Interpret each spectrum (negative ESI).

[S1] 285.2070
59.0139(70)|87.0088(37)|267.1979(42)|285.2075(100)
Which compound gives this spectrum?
Ion formula C16H29O4-; adduct and structure open. Estimated probability 1.00. RT = 511 s CE 30.
Assigned peaks: m/z 285.2075 C16H29O4- (precursor) | m/z 87.0088 C3H3O3- | m/z 59.0139 C2H3O2-

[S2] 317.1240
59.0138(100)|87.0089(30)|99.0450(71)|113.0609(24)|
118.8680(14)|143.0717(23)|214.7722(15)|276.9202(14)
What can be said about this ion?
Ion formula C14H21O8-; adduct and structure open. Estimated probability 0.94. RT = 511 s CE 30.
Assigned peaks: m/z 143.0717 C7H11O3- | m/z 113.0609 C6H9O2- | m/z 99.0450 C5H7O2- | m/z 87.0089 C3H3O3- | m/z 59.0138 C2H3O2-

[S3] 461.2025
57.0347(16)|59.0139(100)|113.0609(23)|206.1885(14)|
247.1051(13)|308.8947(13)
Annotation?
Ion formula C21H33O11-; adduct and structure open. Estimated probability 0.92. RT = 510 s CE 30.
Assigned peaks: m/z 113.0609 C6H9O2- | m/z 59.0139 C2H3O2- | m/z 57.0347 C3H5O-

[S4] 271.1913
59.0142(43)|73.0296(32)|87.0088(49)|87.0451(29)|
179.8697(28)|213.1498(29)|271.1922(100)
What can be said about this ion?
Ion formula C15H27O4-; adduct and structure open. Estimated probability 0.99. RT = 511 s CE 30.
Assigned peaks: m/z 271.1922 C15H27O4- (precursor) | m/z 213.1498 C12H21O3- (loss of C3H6O) | m/z 87.0451 C4H7O2- | m/z 87.0088 C3H3O3- | m/z 73.0296 C3H5O2- | m/z 59.0142 C2H3O2-

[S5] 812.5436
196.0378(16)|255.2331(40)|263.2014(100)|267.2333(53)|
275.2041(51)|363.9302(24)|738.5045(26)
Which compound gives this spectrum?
[M+CH3COO]- of PC 17:1_17:3, C42H76NO8P (rule-based lipid annotation). RT = 511 s CE 30.
Assigned peaks: m/z 267.2333 C17H31O2- | m/z 263.2014 C17H27O2- | m/z 255.2331 C16H31O2- | m/z 196.0378 C5H11NO5P-

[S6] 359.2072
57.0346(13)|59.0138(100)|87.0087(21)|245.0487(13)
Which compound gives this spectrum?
Ion formula C18H31O7-; adduct and structure open. Estimated probability 0.98. RT = 510 s CE 30.
Assigned peaks: m/z 87.0087 C3H3O3- | m/z 59.0138 C2H3O2- | m/z 57.0346 C3H5O-

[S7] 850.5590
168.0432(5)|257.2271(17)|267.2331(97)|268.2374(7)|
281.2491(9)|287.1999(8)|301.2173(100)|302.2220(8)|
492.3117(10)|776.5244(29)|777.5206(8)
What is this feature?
Lipid: PC 17:1_20:5 (C45H78NO8P, [M+CH3COO]-). RT = 510 s CE 30.
Assigned peaks: m/z 776.5244 C44H75NO8P- (loss of C3H6O2) | m/z 301.2173 C20H29O2- | m/z 281.2491 C18H33O2- | m/z 267.2331 C17H31O2- | m/z 257.2271 C19H29- | m/z 168.0432 C4H11NO4P-

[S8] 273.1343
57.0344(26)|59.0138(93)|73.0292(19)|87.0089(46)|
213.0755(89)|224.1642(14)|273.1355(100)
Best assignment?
Ion formula C13H21O6-; adduct and structure open. Estimated probability 1.00. RT = 512 s CE 30.
Assigned peaks: m/z 273.1355 C13H21O6- (precursor) | m/z 87.0089 C3H3O3- | m/z 73.0292 C3H5O2- | m/z 59.0138 C2H3O2- | m/z 57.0344 C3H5O-

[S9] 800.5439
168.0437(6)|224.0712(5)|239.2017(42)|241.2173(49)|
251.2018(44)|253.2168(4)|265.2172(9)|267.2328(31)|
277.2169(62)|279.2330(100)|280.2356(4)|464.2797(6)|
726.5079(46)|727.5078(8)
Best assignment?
Level 3: PC 33:3 | C41H76NO8P | [M+CH3COO]-. RT = 512 s CE 30.
Assigned peaks: m/z 726.5079 C40H73NO8P- (loss of C3H6O2) | m/z 279.2330 C18H31O2- | m/z 277.2169 C18H29O2- | m/z 267.2328 C17H31O2- | m/z 265.2172 C17H29O2- | m/z 253.2168 C16H29O2- | m/z 251.2018 C16H27O2- | m/z 241.2173 C15H29O2- | m/z 239.2017 C15H27O2- | m/z 224.0712 C14H10NO2- | m/z 168.0437 C4H11NO4P-

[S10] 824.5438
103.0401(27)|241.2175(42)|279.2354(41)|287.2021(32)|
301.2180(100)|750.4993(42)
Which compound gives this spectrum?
Ion C45H79NO10P-, likely [M+CH3COO]- of C43H76NO8P; structure open. Class: Glycerophospholipids. Estimated probability 0.93. RT = 509 s CE 30.
Assigned peaks: m/z 301.2180 C20H29O2- | m/z 287.2021 C19H27O2- | m/z 241.2175 C15H29O2- | m/z 103.0401 C4H7O3-

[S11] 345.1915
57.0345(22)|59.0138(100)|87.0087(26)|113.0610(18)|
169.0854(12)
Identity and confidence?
Ion formula C17H29O7-; adduct and structure open. Estimated probability 0.98. RT = 510 s CE 30.
Assigned peaks: m/z 113.0610 C6H9O2- | m/z 87.0087 C3H3O3- | m/z 59.0138 C2H3O2- | m/z 57.0345 C3H5O-

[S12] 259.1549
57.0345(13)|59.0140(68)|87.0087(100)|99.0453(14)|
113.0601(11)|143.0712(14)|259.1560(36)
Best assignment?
Ion formula C13H23O5-; adduct and structure open. Estimated probability 1.00. RT = 511 s CE 30.
Assigned peaks: m/z 259.1560 C13H23O5- (precursor) | m/z 143.0712 C7H11O3- | m/z 113.0601 C6H9O2- | m/z 99.0453 C5H7O2- | m/z 87.0087 C3H3O3- | m/z 59.0140 C2H3O2- | m/z 57.0345 C3H5O-

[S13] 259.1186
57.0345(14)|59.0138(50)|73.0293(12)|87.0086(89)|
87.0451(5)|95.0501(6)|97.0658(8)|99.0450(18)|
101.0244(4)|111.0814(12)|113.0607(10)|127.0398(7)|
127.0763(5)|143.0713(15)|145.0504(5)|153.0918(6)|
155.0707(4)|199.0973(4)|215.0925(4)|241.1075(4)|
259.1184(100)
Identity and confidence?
Ion formula C12H19O6-; adduct and structure open. Estimated probability 0.99. RT = 512 s CE 30.
Assigned peaks: m/z 259.1184 C12H19O6- (precursor) | m/z 241.1075 C12H17O5- (loss of H2O) | m/z 215.0925 C10H15O5- (loss of C2H4O) | m/z 199.0973 C10H15O4- (loss of C2H4O2) | m/z 155.0707 C8H11O3- | m/z 153.0918 C9H13O2- | m/z 145.0504 C6H9O4- | m/z 143.0713 C7H11O3- | m/z 127.0763 C7H11O2- | m/z 127.0398 C6H7O3- | m/z 113.0607 C6H9O2- | m/z 111.0814 C7H11O- | m/z 101.0244 C4H5O3- | m/z 99.0450 C5H7O2- | m/z 97.0658 C6H9O- | m/z 95.0501 C6H7O- | m/z 87.0451 C4H7O2- | m/z 87.0086 C3H3O3- | m/z 73.0293 C3H5O2- | m/z 59.0138 C2H3O2- | m/z 57.0345 C3H5O-

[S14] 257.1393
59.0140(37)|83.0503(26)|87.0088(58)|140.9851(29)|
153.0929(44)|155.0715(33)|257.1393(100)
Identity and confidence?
Ion formula C13H21O5-; adduct and structure open. Estimated probability 0.99. RT = 512 s CE 30.
Assigned peaks: m/z 257.1393 C13H21O5- (precursor) | m/z 155.0715 C8H11O3- | m/z 153.0929 C9H13O2- | m/z 87.0088 C3H3O3- | m/z 83.0503 C5H7O- | m/z 59.0140 C2H3O2-

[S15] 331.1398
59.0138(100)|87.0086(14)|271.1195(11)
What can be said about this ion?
Ion formula C15H23O8-; adduct and structure open. Estimated probability 0.99. RT = 512 s CE 30.
Assigned peaks: m/z 271.1195 C13H19O6- (loss of C2H4O2) | m/z 87.0086 C3H3O3- | m/z 59.0138 C2H3O2-

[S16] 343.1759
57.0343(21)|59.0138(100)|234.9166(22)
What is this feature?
Ion formula C17H27O7-; adduct and structure open. Estimated probability 0.97. RT = 509 s CE 30.
Assigned peaks: m/z 59.0138 C2H3O2- | m/z 57.0343 C3H5O-

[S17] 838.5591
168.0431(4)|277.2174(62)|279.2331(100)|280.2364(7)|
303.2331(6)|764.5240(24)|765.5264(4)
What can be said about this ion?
phosphatidylcholine; PC 18:2_18:3; C44H78NO8P; [M+CH3COO]-. Double-bond positions are not determined. RT = 510 s CE 30.
Assigned peaks: m/z 764.5240 C43H75NO8P- (loss of C3H6O2) | m/z 303.2331 C20H31O2- | m/z 279.2331 C18H31O2- | m/z 277.2174 C18H29O2- | m/z 168.0431 C4H11NO4P-

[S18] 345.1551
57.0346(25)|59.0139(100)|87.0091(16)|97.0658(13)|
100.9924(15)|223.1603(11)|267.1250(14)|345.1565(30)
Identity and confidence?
Best ion formula, uncertain: C16H25O8-. Estimated probability 0.81. RT = 512 s CE 30.
Assigned peaks: m/z 345.1565 C16H25O8- (precursor) | m/z 97.0658 C6H9O- | m/z 87.0091 C3H3O3- | m/z 59.0139 C2H3O2- | m/z 57.0346 C3H5O-

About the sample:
Sample origin: Caenorhabditis elegans
Mass spectrometer: Thermo Orbitrap ID-X Tribrid
Preparation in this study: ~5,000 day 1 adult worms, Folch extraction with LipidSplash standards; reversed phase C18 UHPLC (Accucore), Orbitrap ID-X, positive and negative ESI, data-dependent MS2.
Genotype: osm-8(dr170) mutant
Time: day 1 adult
Method: negative mode lipidomics, C18
Material: whole worms (day 1 adults)
Medium: NGM plates with OP50, 51 mM NaCl
Title: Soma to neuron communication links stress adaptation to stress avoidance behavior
